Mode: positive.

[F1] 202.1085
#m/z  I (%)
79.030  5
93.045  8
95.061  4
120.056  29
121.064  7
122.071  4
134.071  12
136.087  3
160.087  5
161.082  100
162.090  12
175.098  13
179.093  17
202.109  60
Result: Composition C10H12N5+; not identified further. Confidence 0.99. RT = 639 s

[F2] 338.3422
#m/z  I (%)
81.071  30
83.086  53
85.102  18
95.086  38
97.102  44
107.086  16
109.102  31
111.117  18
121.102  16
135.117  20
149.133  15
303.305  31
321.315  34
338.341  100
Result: Composition C22H44NO+; not identified further. Class: Fatty Acyls. Confidence 1.00. RT = 641 s

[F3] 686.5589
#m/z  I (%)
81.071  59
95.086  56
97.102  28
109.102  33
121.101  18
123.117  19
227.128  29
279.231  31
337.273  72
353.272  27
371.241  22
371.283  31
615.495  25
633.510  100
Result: Composition C39H76NO8+; not identified further. Confidence 0.97. RT = 641 s

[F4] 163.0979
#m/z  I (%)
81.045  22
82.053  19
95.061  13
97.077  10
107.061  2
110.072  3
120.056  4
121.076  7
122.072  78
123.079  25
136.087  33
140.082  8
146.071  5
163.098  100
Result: Composition C8H11N4+; not identified further. Confidence 1.00. RT = 642 s

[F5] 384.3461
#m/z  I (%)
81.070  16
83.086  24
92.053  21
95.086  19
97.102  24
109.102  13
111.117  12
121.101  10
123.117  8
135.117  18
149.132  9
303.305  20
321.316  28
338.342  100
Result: C23H46NO3+; most likely C23H45NO3 as [M+H]+. No structure assigned. Confidence 0.97. RT = 642 s.
Possible structures for C23H45NO3 [M+H]+ (probability): 0.14 23-amino-23-oxotricosanoic acid, NC(=O)CCCCCCCCCCCCCCCCCCCCCC(=O)O; 0.86 other

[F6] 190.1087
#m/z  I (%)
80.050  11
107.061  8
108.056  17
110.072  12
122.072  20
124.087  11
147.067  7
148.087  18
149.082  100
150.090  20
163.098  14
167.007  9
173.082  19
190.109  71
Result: Composition C9H12N5+; not identified further. Confidence 0.99. RT = 642 s

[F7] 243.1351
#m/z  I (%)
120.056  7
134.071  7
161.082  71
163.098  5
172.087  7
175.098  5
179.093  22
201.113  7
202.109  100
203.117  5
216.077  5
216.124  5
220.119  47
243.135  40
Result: Composition C12H15N6+; not identified further. This ion alone may not settle the call. Confidence 0.97. RT = 642 s

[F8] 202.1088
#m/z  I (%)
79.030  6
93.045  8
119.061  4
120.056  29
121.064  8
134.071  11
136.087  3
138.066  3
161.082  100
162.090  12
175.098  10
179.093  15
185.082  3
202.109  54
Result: Composition C10H12N5+; not identified further. Confidence 0.99. RT = 644 s

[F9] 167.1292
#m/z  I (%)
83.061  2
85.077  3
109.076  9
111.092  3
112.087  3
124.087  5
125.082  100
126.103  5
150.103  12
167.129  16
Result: C8H15N4+; most likely C8H14N4 as [M+H]+. No structure assigned. Confidence 0.89. RT = 645 s

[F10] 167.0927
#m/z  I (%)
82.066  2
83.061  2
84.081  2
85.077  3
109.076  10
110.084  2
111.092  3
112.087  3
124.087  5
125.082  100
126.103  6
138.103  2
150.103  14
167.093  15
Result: C7H11N4O+; most likely C7H10N4O as [M+H]+. No structure assigned. Class: Organonitrogen compounds. Confidence 0.93. RT = 646 s.
Possible structures for C7H10N4O [M+H]+ (probability): 0.06 CC(=O)Nc1nc(C)nc(C)n1 (in silico); 0.05 CC(=O)Nc1nnc(C)c(C)n1 (in silico); 0.04 N-[6-(methylamino)pyrimidin-4-yl]acetamide, CNc1cc(NC(C)=O)ncn1; 0.85 other

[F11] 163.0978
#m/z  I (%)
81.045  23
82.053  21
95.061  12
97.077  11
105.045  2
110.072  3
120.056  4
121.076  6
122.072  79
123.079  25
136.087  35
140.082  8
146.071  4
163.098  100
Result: Composition C8H11N4+; not identified further. Confidence 1.00. RT = 647 s

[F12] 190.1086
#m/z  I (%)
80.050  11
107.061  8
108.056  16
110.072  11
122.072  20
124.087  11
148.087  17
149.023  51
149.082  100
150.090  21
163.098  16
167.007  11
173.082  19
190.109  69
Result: Composition C9H12N5+; not identified further. Confidence 0.99. RT = 647 s

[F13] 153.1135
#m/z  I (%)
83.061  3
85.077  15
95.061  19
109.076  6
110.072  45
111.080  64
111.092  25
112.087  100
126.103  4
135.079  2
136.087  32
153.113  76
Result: Composition C7H13N4+; not identified further. Confidence 1.00. RT = 648 s

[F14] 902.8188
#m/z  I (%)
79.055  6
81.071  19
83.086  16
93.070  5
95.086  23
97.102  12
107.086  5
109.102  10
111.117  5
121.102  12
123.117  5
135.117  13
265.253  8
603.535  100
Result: Lipid: TG 54:3 (C57H104O6, [M+NH4]+). Sum composition; the individual chains are not resolved. RT = 648 s

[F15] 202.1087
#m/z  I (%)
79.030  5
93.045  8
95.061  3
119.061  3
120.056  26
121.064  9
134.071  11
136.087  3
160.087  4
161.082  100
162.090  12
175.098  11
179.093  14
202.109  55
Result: Composition C10H12N5+; not identified further. Confidence 0.99. RT = 650 s

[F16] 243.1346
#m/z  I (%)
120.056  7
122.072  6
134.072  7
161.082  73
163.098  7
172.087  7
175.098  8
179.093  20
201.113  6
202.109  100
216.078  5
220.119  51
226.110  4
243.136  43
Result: Composition C12H15N6+; not identified further. This ion alone may not settle the call. Confidence 0.93. RT = 651 s

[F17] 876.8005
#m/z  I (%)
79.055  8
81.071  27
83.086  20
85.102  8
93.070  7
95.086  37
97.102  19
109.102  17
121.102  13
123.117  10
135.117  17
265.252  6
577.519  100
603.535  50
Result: Level 3: TG 52:2 | C55H102O6 | [M+NH4]+. RT = 651 s

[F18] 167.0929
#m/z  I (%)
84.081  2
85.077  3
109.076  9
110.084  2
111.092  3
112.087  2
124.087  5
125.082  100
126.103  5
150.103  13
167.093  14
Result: C7H11N4O+; most likely C7H10N4O as [M+H]+. No structure assigned. Class: Organonitrogen compounds. Confidence 0.94. RT = 651 s.
Possible structures for C7H10N4O [M+H]+ (probability): 0.06 CC(=O)Nc1nc(C)nc(C)n1 (in silico); 0.05 CC(=O)Nc1nnc(C)c(C)n1 (in silico); 0.04 N-[6-(methylamino)pyrimidin-4-yl]acetamide, CNc1cc(NC(C)=O)ncn1; 0.85 other

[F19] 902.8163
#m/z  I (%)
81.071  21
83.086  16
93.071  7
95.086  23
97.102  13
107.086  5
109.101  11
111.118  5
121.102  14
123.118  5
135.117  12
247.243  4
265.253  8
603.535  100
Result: triacylglycerol; TG 54:3; C57H104O6; [M+NH4]+. RT = 652 s

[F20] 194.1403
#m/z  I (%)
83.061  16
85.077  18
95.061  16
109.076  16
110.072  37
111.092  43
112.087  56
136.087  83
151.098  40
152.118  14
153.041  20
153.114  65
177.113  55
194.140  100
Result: Composition C9H16N5+; not identified further. Confidence 1.00. RT = 652 s

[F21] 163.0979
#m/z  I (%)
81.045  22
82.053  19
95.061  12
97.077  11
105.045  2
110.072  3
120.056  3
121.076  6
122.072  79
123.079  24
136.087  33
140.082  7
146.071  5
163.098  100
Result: Composition C8H11N4+; not identified further. Confidence 1.00. RT = 653 s

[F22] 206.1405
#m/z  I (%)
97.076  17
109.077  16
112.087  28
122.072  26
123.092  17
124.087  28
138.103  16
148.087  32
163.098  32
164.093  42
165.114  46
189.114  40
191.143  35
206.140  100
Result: Composition C10H16N5+; not identified further. Confidence 0.97. RT = 654 s

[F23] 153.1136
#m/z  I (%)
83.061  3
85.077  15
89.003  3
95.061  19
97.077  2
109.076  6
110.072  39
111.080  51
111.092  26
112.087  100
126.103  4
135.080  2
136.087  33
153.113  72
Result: Composition C7H13N4+; not identified further. Confidence 1.00. RT = 654 s

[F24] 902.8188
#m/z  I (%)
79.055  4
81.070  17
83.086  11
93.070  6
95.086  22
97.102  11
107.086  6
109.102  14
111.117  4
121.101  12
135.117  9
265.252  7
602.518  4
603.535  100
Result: Lipid: TG 54:3 (C57H104O6, [M+NH4]+). RT = 654 s

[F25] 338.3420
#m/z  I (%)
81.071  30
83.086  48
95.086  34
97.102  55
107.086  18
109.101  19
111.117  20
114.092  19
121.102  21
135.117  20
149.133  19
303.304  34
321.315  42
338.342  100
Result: C22H44NO+; most likely C22H43NO as [M+H]+. No structure assigned. Class: Fatty Acyls. Confidence 0.96. RT = 655 s

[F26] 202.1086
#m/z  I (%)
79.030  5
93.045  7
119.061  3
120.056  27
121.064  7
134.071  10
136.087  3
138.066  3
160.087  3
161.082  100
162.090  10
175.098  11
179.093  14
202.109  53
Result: Composition C10H12N5+; not identified further. Confidence 0.99. RT = 656 s

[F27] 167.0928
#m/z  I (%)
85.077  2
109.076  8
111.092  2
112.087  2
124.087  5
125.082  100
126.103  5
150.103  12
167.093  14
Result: C7H11N4O+; most likely C7H10N4O as [M+H]+. No structure assigned. Class: Organonitrogen compounds. Confidence 0.94. RT = 657 s.
Possible structures for C7H10N4O [M+H]+ (probability): 0.06 CC(=O)Nc1nc(C)nc(C)n1 (in silico); 0.05 CC(=O)Nc1nnc(C)c(C)n1 (in silico); 0.04 N-[6-(methylamino)pyrimidin-4-yl]acetamide, CNc1cc(NC(C)=O)ncn1; 0.85 other

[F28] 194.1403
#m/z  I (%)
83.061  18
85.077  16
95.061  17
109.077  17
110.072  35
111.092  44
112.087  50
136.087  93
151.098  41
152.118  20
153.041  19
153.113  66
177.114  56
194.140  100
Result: Composition C9H16N5+; not identified further. Confidence 1.00. RT = 658 s

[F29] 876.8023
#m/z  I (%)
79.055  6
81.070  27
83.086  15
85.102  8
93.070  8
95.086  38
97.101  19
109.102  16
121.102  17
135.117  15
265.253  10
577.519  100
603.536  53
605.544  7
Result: [M+NH4]+ of TG 52:2, C55H102O6 (rule-based lipid annotation). RT = 659 s

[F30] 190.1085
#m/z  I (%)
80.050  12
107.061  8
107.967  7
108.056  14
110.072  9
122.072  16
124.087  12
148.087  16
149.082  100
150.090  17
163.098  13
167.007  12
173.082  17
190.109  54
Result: Composition C9H12N5+; not identified further. Confidence 0.99. RT = 659 s

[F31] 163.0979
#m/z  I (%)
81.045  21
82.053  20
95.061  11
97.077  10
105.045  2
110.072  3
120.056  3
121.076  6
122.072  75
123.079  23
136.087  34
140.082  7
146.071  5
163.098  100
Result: Composition C8H11N4+; not identified further. Confidence 1.00. RT = 659 s

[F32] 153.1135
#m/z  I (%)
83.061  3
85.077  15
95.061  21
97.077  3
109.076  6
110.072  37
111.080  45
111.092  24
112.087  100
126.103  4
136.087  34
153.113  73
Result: Composition C7H13N4+; not identified further. Confidence 1.00. RT = 659 s

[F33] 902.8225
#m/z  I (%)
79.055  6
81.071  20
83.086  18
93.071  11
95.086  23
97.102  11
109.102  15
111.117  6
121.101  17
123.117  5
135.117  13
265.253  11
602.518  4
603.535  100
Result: Best ion formula, uncertain: C57H108NO6+. RT = 660 s

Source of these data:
Instrument: Q Exactive
Run type: blank
Method: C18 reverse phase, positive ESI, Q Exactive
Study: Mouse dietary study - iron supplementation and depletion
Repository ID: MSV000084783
